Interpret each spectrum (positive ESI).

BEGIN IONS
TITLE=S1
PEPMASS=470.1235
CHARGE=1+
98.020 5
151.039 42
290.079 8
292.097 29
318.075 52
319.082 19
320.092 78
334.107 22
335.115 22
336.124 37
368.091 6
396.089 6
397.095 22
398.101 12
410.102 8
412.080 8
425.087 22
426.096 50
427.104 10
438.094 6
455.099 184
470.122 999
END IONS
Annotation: Ion formula C27H20NO7+; adduct and structure open. CE 27.5.
Annotated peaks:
  151.039 C8H7O3+
  292.097 C18H14NO3+ (loss of C9H6O4)
  318.075 C16H14O7+•
  320.092 C19H14NO4+ (loss of C8H6O3)
  334.107 C20H16NO4+ (loss of C7H4O3)
  397.095 C24H15NO5+•
  398.101 C24H16NO5+ (loss of C3H4O2)
  410.102 C25H16NO5+ (loss of C2H4O2)
  412.080 C24H14NO6+ (loss of C3H6O)
  426.096 C25H16NO6+ (loss of C2H4O)
  455.099 C26H17NO7+•
  470.122 C27H20NO7+ (precursor)

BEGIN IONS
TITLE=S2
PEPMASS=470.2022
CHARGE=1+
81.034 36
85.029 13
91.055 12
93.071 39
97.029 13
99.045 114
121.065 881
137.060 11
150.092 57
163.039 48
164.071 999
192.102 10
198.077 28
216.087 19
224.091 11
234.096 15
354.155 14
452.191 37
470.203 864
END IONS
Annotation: Precursor ion composition C22H32NO10+; no structure assigned. CE 27.5.
Annotated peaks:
  99.045 C5H7O2+
  121.065 C8H9O+
  150.092 C9H12NO+
  163.039 C9H7O3+
  164.071 C9H10NO2+
  470.203 C22H32NO10+ (precursor)

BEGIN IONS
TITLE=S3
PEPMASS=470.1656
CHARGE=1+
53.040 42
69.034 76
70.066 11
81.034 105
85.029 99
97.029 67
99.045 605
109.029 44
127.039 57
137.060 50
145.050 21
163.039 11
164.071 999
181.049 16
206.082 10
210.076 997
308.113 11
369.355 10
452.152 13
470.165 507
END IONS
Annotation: Ion formula C21H28NO11+; adduct and structure open. CE 27.5.
Annotated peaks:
  53.040 C4H5+
  69.034 C4H5O+
  81.034 C5H5O+
  85.029 C4H5O2+
  97.029 C5H5O2+
  99.045 C5H7O2+
  109.029 C6H5O2+
  127.039 C6H7O3+
  137.060 C8H9O2+
  164.071 C9H10NO2+
  210.076 C10H12NO4+
  470.165 C21H28NO11+ (precursor)

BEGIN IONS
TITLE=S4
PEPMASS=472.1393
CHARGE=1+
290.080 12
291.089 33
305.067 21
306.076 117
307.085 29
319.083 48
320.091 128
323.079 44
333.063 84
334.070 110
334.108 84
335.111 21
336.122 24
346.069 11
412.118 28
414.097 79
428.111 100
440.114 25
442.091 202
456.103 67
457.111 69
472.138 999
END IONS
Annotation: Ion formula C27H22NO7+; adduct and structure open. CE 27.5.
Annotated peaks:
  290.080 C18H12NO3+ (loss of C9H10O4)
  291.089 C18H13NO3+•
  305.067 C15H13O7+ (loss of C12H9N)
  306.076 C18H12NO4+ (loss of C9H10O3)
  307.085 C18H13NO4+•
  319.083 C19H13NO4+•
  320.091 C19H14NO4+ (loss of C8H8O3)
  323.079 C18H13NO5+•
  333.063 C19H11NO5+•
  334.070 C19H12NO5+ (loss of C8H10O2)
  334.108 C20H16NO4+ (loss of C7H6O3)
  412.118 C25H18NO5+ (loss of C2H4O2)
  414.097 C24H16NO6+ (loss of C3H6O)
  440.114 C26H18NO6+ (loss of CH4O)
  442.091 C25H16NO7+ (loss of C2H6)
  472.138 C27H22NO7+ (precursor)

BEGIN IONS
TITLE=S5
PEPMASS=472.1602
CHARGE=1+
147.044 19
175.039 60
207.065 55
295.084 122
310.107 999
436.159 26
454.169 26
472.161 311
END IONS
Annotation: Ion formula C24H26NO9+; adduct and structure open. CE 27.5.
Annotated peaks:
  175.039 C10H7O3+
  207.065 C11H11O4+
  295.084 C17H13NO4+•
  310.107 C18H16NO4+ (loss of C6H10O5)
  472.161 C24H26NO9+ (precursor)

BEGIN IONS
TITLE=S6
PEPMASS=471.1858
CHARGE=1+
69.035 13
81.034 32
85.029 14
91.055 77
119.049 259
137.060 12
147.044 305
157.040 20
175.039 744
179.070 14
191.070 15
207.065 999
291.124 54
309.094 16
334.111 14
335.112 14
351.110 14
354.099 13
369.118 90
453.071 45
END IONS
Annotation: C22H31O11+; most likely C22H30O11 as [M+H]+. No structure assigned. CE 27.5.
Possible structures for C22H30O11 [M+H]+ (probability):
  C=C(C)C(O)COC1OC(COC(=O)C=Cc2cc(OC)c(O)c(OC)c2)C(O)C(O)C1O (in silico): 8%
  C=C(CO)CCOC1OC(COC(=O)C=Cc2cc(OC)c(O)c(OC)c2)C(O)C(O)C1O (in silico): 3%
  other: 89%
Annotated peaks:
  91.055 C7H7+
  119.049 C8H7O+
  147.044 C9H7O2+
  175.039 C10H7O3+
  207.065 C11H11O4+
  291.124 C16H19O5+ (loss of C6H12O6)
  369.118 C17H21O9+ (loss of C5H10O2)

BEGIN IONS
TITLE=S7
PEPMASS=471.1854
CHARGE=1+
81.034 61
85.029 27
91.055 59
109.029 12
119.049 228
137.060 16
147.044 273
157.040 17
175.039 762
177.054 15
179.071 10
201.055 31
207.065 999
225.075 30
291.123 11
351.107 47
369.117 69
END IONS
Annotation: C22H31O11+; most likely C22H30O11 as [M+H]+. No structure assigned. CE 27.5.
Possible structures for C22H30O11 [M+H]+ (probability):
  C=C(C)C(O)COC1OC(COC(=O)C=Cc2cc(OC)c(O)c(OC)c2)C(O)C(O)C1O (in silico): 8%
  C=C(CO)CCOC1OC(COC(=O)C=Cc2cc(OC)c(O)c(OC)c2)C(O)C(O)C1O (in silico): 3%
  other: 89%
Annotated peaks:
  81.034 C5H5O+
  91.055 C7H7+
  119.049 C8H7O+
  147.044 C9H7O2+
  175.039 C10H7O3+
  207.065 C11H11O4+
  351.107 C17H19O8+ (loss of C5H12O3)
  369.117 C17H21O9+ (loss of C5H10O2)

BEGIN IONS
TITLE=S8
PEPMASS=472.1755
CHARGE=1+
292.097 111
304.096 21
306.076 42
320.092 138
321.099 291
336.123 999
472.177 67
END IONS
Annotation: Ion formula C28H26NO6+; adduct and structure open. CE 27.5.
Annotated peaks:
  292.097 C18H14NO3+ (loss of C10H12O3)
  306.076 C18H12NO4+ (loss of C10H14O2)
  320.092 C19H14NO4+ (loss of C9H12O2)
  321.099 C19H15NO4+•
  336.123 C20H18NO4+ (loss of C8H8O2)
  472.177 C28H26NO6+ (precursor)

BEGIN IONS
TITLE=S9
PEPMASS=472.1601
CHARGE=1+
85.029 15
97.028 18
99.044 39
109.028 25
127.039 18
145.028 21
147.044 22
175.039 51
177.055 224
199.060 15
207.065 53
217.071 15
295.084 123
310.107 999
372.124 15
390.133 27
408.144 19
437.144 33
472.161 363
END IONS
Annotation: Ion formula C24H26NO9+; adduct and structure open. CE 27.5.
Annotated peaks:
  175.039 C10H7O3+
  177.055 C10H9O3+
  207.065 C11H11O4+
  295.084 C17H13NO4+•
  310.107 C18H16NO4+ (loss of C6H10O5)
  472.161 C24H26NO9+ (precursor)

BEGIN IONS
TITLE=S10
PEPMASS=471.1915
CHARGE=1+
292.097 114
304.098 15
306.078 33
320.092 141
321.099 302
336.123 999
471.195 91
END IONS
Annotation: Ion formula C28H27N2O5+; adduct and structure open. CE 27.5.
Annotated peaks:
  292.097 C18H14NO3+ (loss of C10H13NO2)
  320.092 C19H14NO4+ (loss of C9H13NO)
  321.099 C19H15NO4+•
  336.123 C20H18NO4+ (loss of C8H9NO)
  471.195 C28H27N2O5+ (precursor)

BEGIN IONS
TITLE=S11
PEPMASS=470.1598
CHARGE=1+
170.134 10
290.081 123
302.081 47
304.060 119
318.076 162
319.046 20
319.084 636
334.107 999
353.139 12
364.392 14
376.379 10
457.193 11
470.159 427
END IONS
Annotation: Ion formula C28H24NO6+; adduct and structure open. CE 27.5.
Annotated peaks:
  290.081 C18H12NO3+ (loss of C10H12O3)
  302.081 C19H12NO3+ (loss of C9H12O3)
  304.060 C18H10NO4+ (loss of C10H14O2)
  318.076 C19H12NO4+ (loss of C9H12O2)
  319.084 C19H13NO4+•
  334.107 C20H16NO4+ (loss of C8H8O2)
  470.159 C28H24NO6+ (precursor)

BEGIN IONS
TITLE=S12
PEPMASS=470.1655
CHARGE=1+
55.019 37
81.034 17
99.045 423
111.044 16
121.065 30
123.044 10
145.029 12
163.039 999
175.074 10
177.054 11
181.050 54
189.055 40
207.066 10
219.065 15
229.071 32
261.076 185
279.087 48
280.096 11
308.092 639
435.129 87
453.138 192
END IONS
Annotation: Ion formula C21H28NO11+; adduct and structure open. CE 27.5.
Annotated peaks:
  99.045 C5H7O2+
  163.039 C9H7O3+
  181.050 C9H9O4+
  189.055 C11H9O3+
  261.076 C14H13O5+
  279.087 C14H15O6+ (loss of C7H13NO5)
  308.092 C18H14NO4+ (loss of C3H14O7)
  435.129 C21H23O10+ (loss of H2O + NH3)
  453.138 C21H25O11+ (loss of NH3)

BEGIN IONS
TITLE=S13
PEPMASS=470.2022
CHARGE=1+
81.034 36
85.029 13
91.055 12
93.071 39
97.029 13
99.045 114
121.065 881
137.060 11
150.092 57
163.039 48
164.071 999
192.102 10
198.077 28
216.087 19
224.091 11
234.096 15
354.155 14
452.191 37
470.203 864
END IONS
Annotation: Precursor ion composition C22H32NO10+; no structure assigned. CE 27.5.
Annotated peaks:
  99.045 C5H7O2+
  121.065 C8H9O+
  150.092 C9H12NO+
  163.039 C9H7O3+
  164.071 C9H10NO2+
  470.203 C22H32NO10+ (precursor)

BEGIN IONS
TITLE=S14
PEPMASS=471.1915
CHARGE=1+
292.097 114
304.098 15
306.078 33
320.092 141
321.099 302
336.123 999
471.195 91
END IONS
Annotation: Ion formula C28H27N2O5+; adduct and structure open. CE 27.5.
Annotated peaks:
  292.097 C18H14NO3+ (loss of C10H13NO2)
  320.092 C19H14NO4+ (loss of C9H13NO)
  321.099 C19H15NO4+•
  336.123 C20H18NO4+ (loss of C8H9NO)
  471.195 C28H27N2O5+ (precursor)

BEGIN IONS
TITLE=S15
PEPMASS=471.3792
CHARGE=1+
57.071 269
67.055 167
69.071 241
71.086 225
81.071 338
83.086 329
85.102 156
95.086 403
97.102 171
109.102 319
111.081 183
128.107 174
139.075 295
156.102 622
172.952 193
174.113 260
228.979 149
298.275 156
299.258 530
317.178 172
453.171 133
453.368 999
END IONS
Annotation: Tentative composition C26H51N2O5+. CE 27.5.
Annotated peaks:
  57.071 C4H9+
  67.055 C5H7+
  69.071 C5H9+
  71.086 C5H11+
  81.071 C6H9+
  83.086 C6H11+
  85.102 C6H13+
  95.086 C7H11+
  97.102 C7H13+
  109.102 C8H13+
  111.081 C7H11O+
  128.107 C7H14NO+
  139.075 C8H11O2+
  156.102 C8H14NO2+
  174.113 C8H16NO3+
  298.275 C18H36NO2+ (loss of C8H15NO3)
  299.258 C18H35O3+ (loss of C8H16N2O2)
  453.368 C26H49N2O4+ (loss of H2O)

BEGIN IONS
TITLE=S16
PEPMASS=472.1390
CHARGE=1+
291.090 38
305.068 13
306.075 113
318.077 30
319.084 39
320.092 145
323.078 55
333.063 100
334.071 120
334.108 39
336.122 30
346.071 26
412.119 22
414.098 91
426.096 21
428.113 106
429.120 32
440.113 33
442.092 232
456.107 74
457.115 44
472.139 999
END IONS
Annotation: Ion formula C27H22NO7+; adduct and structure open. CE 27.5.
Annotated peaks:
  291.090 C18H13NO3+•
  306.075 C18H12NO4+ (loss of C9H10O3)
  318.077 C19H12NO4+ (loss of C8H10O3)
  319.084 C19H13NO4+•
  320.092 C19H14NO4+ (loss of C8H8O3)
  323.078 C18H13NO5+•
  333.063 C19H11NO5+•
  334.071 C19H12NO5+ (loss of C8H10O2)
  334.108 C20H16NO4+ (loss of C7H6O3)
  346.071 C20H12NO5+ (loss of C7H10O2)
  412.119 C25H18NO5+ (loss of C2H4O2)
  414.098 C24H16NO6+ (loss of C3H6O)
  426.096 C25H16NO6+ (loss of C2H6O)
  428.113 C25H18NO6+ (loss of C2H4O)
  429.120 C25H19NO6+•
  440.113 C26H18NO6+ (loss of CH4O)
  442.092 C25H16NO7+ (loss of C2H6)
  456.107 C26H18NO7+ (loss of CH4)
  457.115 C26H19NO7+•
  472.139 C27H22NO7+ (precursor)

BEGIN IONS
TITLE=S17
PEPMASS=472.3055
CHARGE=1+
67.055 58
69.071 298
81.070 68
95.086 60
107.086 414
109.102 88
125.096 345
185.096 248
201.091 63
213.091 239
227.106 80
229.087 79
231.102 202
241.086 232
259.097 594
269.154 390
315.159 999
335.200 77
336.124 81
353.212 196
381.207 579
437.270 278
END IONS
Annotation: C28H42NO5+; most likely C28H38O5 as [M+NH4]+. No structure assigned. CE 27.5.
Annotated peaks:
  67.055 C5H7+
  69.071 C5H9+
  81.070 C6H9+
  95.086 C7H11+
  107.086 C8H11+
  109.102 C8H13+
  125.096 C8H13O+
  185.096 C13H13O+
  201.091 C13H13O2+
  213.091 C14H13O2+
  231.102 C14H15O3+
  241.086 C15H13O3+
  259.097 C15H15O4+
  269.154 C18H21O2+
  315.159 C19H23O4+ (loss of C9H19NO)
  353.212 C23H29O3+ (loss of C5H13NO2)
  437.270 C28H37O4+ (loss of H2O + NH3)

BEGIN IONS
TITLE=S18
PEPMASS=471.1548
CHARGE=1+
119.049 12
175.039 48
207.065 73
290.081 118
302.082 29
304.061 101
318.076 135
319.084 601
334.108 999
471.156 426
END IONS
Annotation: Ion formula C27H23N2O6+; adduct and structure open. CE 27.5.
Annotated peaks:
  175.039 C10H7O3+
  207.065 C11H11O4+
  290.081 C18H12NO3+ (loss of C9H11NO3)
  304.061 C18H10NO4+ (loss of C9H13NO2)
  318.076 C19H12NO4+ (loss of C8H11NO2)
  319.084 C19H13NO4+•
  334.108 C20H16NO4+ (loss of C7H7NO2)
  471.156 C27H23N2O6+ (precursor)

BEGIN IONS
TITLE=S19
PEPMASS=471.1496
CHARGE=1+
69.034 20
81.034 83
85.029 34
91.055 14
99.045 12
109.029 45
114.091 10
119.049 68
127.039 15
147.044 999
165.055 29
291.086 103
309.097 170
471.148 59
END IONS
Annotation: C21H28O13, [M+H-H2O]+, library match (level 2). SMILES O=C(C=Cc1ccc(O)cc1)OCC1OC(O)C(OC2OC(CO)C(O)C(O)C2O)C(O)C1O Regioisomers cannot be ruled out by MS2. CE 27.5.
Annotated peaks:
  81.034 C5H5O+
  91.055 C7H7+
  119.049 C8H7O+
  147.044 C9H7O2+
  165.055 C9H9O3+
  291.086 C15H15O6+ (loss of C6H12O6)
  309.097 C15H17O7+ (loss of C6H10O5)
  471.148 C21H27O12+ (precursor)

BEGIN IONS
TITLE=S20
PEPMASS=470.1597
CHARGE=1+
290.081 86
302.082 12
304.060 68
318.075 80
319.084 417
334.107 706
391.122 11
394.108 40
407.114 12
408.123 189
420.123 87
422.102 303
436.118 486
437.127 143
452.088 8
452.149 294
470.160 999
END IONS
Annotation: Tentative composition C28H24NO6+. CE 27.5.
Annotated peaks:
  290.081 C18H12NO3+ (loss of C10H12O3)
  304.060 C18H10NO4+ (loss of C10H14O2)
  318.075 C19H12NO4+ (loss of C9H12O2)
  319.084 C19H13NO4+•
  334.107 C20H16NO4+ (loss of C8H8O2)
  394.108 C25H16NO4+ (loss of C3H8O2)
  408.123 C26H18NO4+ (loss of C2H6O2)
  420.123 C27H18NO4+ (loss of CH6O2)
  422.102 C26H16NO5+ (loss of C2H8O)
  436.118 C27H18NO5+ (loss of CH6O)
  437.127 C27H19NO5+•
  452.149 C28H22NO5+ (loss of H2O)
  470.160 C28H24NO6+ (precursor)

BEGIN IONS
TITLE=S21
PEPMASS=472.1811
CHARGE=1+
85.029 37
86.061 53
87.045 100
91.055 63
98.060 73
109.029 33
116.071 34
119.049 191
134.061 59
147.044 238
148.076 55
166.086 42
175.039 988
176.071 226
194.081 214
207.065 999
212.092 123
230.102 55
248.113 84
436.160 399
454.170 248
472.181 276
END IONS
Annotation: Ion formula C21H30NO11+; adduct and structure open. CE 27.5.
Annotated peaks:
  86.061 C4H8NO+
  87.045 C4H7O2+
  91.055 C7H7+
  98.060 C5H8NO+
  119.049 C8H7O+
  134.061 C8H8NO+
  147.044 C9H7O2+
  148.076 C9H10NO+
  166.086 C9H12NO2+
  175.039 C10H7O3+
  176.071 C10H10NO2+
  194.081 C10H12NO3+
  207.065 C11H11O4+
  212.092 C10H14NO4+
  230.102 C10H16NO5+
  248.113 C10H18NO6+
  436.160 C21H26NO9+ (loss of 2 H2O)
  454.170 C21H28NO10+ (loss of H2O)
  472.181 C21H30NO11+ (precursor)

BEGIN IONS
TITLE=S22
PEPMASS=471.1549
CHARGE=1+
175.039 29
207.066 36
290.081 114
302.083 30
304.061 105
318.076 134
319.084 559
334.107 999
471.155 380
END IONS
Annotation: Ion formula C27H23N2O6+; adduct and structure open. CE 27.5.
Annotated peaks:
  290.081 C18H12NO3+ (loss of C9H11NO3)
  304.061 C18H10NO4+ (loss of C9H13NO2)
  318.076 C19H12NO4+ (loss of C8H11NO2)
  319.084 C19H13NO4+•
  334.107 C20H16NO4+ (loss of C7H7NO2)
  471.155 C27H23N2O6+ (precursor)

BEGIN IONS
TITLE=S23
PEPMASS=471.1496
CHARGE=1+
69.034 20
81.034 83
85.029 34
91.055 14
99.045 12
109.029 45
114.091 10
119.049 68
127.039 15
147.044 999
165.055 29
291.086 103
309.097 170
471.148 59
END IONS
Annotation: Level 2: C21H28O13 | [M+H-H2O]+ | O=C(C=Cc1ccc(O)cc1)OCC1OC(O)C(OC2OC(CO)C(O)C(O)C2O)C(O)C1O Isomers are not excluded. CE 27.5.
Annotated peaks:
  81.034 C5H5O+
  91.055 C7H7+
  119.049 C8H7O+
  147.044 C9H7O2+
  165.055 C9H9O3+
  291.086 C15H15O6+ (loss of C6H12O6)
  309.097 C15H17O7+ (loss of C6H10O5)
  471.148 C21H27O12+ (precursor)

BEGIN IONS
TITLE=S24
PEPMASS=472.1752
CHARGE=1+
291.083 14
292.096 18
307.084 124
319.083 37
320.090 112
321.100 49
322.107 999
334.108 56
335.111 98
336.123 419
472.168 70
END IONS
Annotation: Ion formula C28H26NO6+; adduct and structure open. CE 27.5.
Annotated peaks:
  307.084 C18H13NO4+•
  322.107 C19H16NO4+ (loss of C9H10O2)
  334.108 C20H16NO4+ (loss of C8H10O2)
  336.123 C20H18NO4+ (loss of C8H8O2)

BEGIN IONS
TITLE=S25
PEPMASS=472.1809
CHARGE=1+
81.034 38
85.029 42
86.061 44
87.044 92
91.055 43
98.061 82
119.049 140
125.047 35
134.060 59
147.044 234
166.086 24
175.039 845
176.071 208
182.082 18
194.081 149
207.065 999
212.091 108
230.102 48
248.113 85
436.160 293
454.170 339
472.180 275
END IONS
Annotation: Ion formula C21H30NO11+; adduct and structure open. CE 27.5.
Annotated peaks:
  85.029 C4H5O2+
  86.061 C4H8NO+
  87.044 C4H7O2+
  91.055 C7H7+
  98.061 C5H8NO+
  119.049 C8H7O+
  134.060 C8H8NO+
  147.044 C9H7O2+
  175.039 C10H7O3+
  176.071 C10H10NO2+
  194.081 C10H12NO3+
  207.065 C11H11O4+
  212.091 C10H14NO4+
  230.102 C10H16NO5+
  248.113 C10H18NO6+
  436.160 C21H26NO9+ (loss of 2 H2O)
  454.170 C21H28NO10+ (loss of H2O)
  472.180 C21H30NO11+ (precursor)

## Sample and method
Source given for the study: Coptis chinensis
Instrument: Q Exactive
Project: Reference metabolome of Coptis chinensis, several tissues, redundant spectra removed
